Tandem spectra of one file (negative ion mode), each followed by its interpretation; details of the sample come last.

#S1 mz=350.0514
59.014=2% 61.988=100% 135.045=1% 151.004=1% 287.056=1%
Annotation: Formula only (level 4): ion C15H12NO9-; adduct uncertain. CE 27.5.

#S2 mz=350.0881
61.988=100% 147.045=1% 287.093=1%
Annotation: Composition C16H16NO8-; not identified further. Estimated probability 0.92. CE 27.5.

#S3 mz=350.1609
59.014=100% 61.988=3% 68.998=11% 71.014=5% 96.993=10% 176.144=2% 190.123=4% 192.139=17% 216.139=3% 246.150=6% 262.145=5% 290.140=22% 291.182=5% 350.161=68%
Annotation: Composition C18H24NO6-; not identified further. Estimated probability 0.98. CE 27.5.
Assigned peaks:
59.014 C2H3O2-
68.998 C3HO2-
71.014 C3H3O2-
96.993 C4HO3-
192.139 C12H18NO-
246.150 C15H20NO2-
262.145 C15H20NO3- (C3H4O3 lost)
290.140 C16H20NO4- (C2H4O2 lost)
350.161 precursor

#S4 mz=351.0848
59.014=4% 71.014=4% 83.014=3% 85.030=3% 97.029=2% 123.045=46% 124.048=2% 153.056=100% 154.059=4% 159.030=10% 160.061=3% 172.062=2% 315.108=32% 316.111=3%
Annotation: Ion C14H20ClO8-, likely [M+Cl]- of C14H20O8; structure open. Estimated probability 0.98. CE 27.5.
Possible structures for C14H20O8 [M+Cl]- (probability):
0.19 2-Hydroxy-4-(2-hydroxyethyl)phenyl-beta-D-glucopyranoside, OCCc1ccc(OC2OC(CO)C(O)C(O)C2O)c(O)c1
0.06 Cimidahurinine, OCCc1ccc(O)c(OC2OC(CO)C(O)C(O)C2O)c1
0.06 Hydroxytyrosol 1-O-glucoside, OCC1OC(OCCc2ccc(O)c(O)c2)C(O)C(O)C1O
0.03 OCCc1ccc(OC2C(O)OC(CO)C(O)C2O)c(O)c1
0.03 Grevilloside G, OCCc1cc(O)cc(OC2OC(CO)C(O)C(O)C2O)c1
0.63 something else
Assigned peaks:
59.014 C2H3O2-
71.014 C3H3O2-
123.045 C7H7O2-
153.056 C8H9O3-
159.030 C6H7O5-
315.108 C14H19O8- (HCl lost)

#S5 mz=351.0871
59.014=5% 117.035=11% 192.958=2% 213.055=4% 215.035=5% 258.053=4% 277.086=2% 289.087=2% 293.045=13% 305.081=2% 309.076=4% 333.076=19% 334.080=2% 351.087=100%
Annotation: Composition C20H15O6-; not identified further. Estimated probability 1.00. CE 27.5.
Assigned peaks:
59.014 C2H3O2-
117.035 C8H5O-
213.055 C13H9O3-
215.035 C12H7O4-
258.053 C14H10O5-•
277.086 C18H13O3- (C2H2O3 lost)
289.087 C19H13O3- (CH2O3 lost)
293.045 C17H9O5- (C3H6O lost)
305.081 C19H13O4- (CH2O2 lost)
333.076 C20H13O5- (H2O lost)
351.087 precursor

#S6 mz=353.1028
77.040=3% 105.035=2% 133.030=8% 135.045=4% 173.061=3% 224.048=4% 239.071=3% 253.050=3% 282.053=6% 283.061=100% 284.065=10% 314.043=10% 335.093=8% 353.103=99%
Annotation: Ion C20H17O6-, likely [M-H]- of C20H18O6; structure open. Estimated probability 0.99. CE 27.5.
Possible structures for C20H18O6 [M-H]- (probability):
0.12 C=C(C)C(O)Cc1c(O)cc2occ(-c3ccc(O)cc3)c(=O)c2c1O
0.88 something else
Assigned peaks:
133.030 C8H5O2-
135.045 C8H7O2-
283.061 C16H11O5- (C4H6O lost)
335.093 C20H15O5- (H2O lost)
353.103 precursor

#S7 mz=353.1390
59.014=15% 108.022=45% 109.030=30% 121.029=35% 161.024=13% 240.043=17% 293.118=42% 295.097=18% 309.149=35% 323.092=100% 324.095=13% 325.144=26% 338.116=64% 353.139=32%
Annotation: Composition C21H21O5-; not identified further. Estimated probability 1.00. CE 27.5.
Assigned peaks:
59.014 C2H3O2-
108.022 C6H4O2-•
109.030 C6H5O2-
121.029 C7H5O2-
161.024 C9H5O3-
240.043 C14H8O4-•
293.118 C19H17O3- (C2H4O2 lost)
295.097 C18H15O4- (C3H6O lost)
309.149 C20H21O3- (CO2 lost)
323.092 C19H15O5- (C2H6 lost)
325.144 C20H21O4- (CO lost)
338.116 C20H18O5-•
353.139 precursor

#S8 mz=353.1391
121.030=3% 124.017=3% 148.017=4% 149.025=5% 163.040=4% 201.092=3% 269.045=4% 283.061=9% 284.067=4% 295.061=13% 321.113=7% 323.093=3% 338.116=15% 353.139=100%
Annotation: Composition C21H21O5-; not identified further. Estimated probability 0.99. CE 27.5.
Assigned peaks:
121.030 C7H5O2-
124.017 C6H4O3-•
149.025 C8H5O3-
163.040 C9H7O3-
201.092 C13H13O2-
269.045 C15H9O5- (C6H12 lost)
283.061 C16H11O5- (C5H10 lost)
295.061 C17H11O5- (C4H10 lost)
321.113 C20H17O4- (CH4O lost)
323.093 C19H15O5- (C2H6 lost)
338.116 C20H18O5-•
353.139 precursor

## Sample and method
Organism listed for the study: Erythrina variegata
Acquired on: Q Exactive
Title: Reference metabolome of Erythrina variegata, several tissues, redundant spectra removed
